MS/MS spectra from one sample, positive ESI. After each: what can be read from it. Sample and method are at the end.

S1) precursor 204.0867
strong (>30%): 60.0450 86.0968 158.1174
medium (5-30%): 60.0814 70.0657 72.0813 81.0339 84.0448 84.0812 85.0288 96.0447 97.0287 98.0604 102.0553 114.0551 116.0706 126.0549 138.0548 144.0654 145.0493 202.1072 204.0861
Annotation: The ion is C8H14NO5+. Estimated probability 0.99. Retention 29 s.
Possible structures for C8H15NO6 [M+H-H2O]+ (probability): 15% N-Acetyl-glucopyranosylamine, CC(=O)NC1OC(CO)C(O)C(O)C1O; 85% other

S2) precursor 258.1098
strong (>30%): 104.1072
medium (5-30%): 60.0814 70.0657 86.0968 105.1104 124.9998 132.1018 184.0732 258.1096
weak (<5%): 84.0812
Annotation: Neutral formula C8H20NO6P ([M+H]+); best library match Glycero-3-phosphocholine, SMILES C[N+](C)(C)CCOP(=O)([O-])OCC(O)CO. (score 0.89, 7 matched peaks). Retention 31 s.

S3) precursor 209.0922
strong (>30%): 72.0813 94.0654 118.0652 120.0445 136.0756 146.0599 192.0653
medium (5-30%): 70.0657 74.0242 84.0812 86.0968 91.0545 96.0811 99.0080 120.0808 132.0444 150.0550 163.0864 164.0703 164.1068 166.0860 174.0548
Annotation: C10H12N2O3, [M+H]+: Kynurenine or an isomer (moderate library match). C(C(=O)c1ccccc1N)C(N)C(=O)O. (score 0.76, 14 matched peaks). Retention 32 s.

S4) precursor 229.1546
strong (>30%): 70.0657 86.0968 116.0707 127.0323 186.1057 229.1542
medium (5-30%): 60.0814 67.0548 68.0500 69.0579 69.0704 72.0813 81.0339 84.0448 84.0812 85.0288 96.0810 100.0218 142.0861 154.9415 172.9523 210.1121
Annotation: Ion C11H21N2O3+, likely [M+H]+ of C11H20N2O3; structure open. Estimated probability 0.94. Retention 34 s.
Possible structures for C11H20N2O3 [M+H]+ (probability): 14% H-Ile-Pro-OH, CCC(C)C(N)C(=O)N1CCCC1C(=O)O; 9% Leucylproline, CC(C)CC(N)C(=O)N1CCCC1C(=O)O; 77% other

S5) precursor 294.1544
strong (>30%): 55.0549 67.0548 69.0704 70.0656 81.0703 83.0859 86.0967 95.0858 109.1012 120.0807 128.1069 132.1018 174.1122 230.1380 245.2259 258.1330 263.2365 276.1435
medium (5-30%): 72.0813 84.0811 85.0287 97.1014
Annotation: Ion C12H24NO7+, likely [M+H]+ of C12H23NO7; structure open. Estimated probability 0.97. Retention 34 s.
Possible structures for C12H23NO7 [M+H]+ (probability): 21% CC(C)CC(NC(C=O)C(O)C(O)C(O)CO)C(=O)O; 3% Fructosyl isoleucine, CCC(C)C(NC1(CO)OC(CO)C(O)C1O)C(=O)O; 76% other

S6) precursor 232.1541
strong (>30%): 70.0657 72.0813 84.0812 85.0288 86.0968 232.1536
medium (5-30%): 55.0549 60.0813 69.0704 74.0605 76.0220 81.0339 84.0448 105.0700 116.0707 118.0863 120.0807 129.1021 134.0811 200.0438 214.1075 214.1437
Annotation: Lipid: CAR 4:0 (C11H21NO4, [M+H]+). Retention 37 s.

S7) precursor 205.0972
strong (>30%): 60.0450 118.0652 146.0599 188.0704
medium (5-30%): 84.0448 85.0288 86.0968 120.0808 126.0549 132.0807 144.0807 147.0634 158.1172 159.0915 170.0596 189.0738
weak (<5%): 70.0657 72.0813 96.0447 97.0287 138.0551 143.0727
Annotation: Formula C11H12N2O2, ion [M+H]+. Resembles Tryptophan (NC(Cc1c[nH]c2ccccc12)C(=O)O) but not peak for peak; possibly an isomer. Could also be O=C(O)CNCc1c[nH]c2ccccc12. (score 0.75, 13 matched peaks). Retention 37 s.

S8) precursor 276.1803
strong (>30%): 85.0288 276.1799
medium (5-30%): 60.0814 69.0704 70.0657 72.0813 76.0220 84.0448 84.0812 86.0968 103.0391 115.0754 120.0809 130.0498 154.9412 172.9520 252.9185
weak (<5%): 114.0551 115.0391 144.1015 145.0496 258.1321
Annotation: CAR 6:0;O, C13H25NO5, [M+H]+; acylcarnitine by its class-specific fragments. The places of the oxygens and of any double bond are not determined. Retention 38 s.

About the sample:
Organism: Mus musculus
Mass spectrometer: Q Exactive Plus
Time: 17 days after infection
Method: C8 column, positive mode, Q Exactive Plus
Material: liver
Strain: C3H/HeJ
Health: healthy
Treatment: uninfected, no treatment
Title: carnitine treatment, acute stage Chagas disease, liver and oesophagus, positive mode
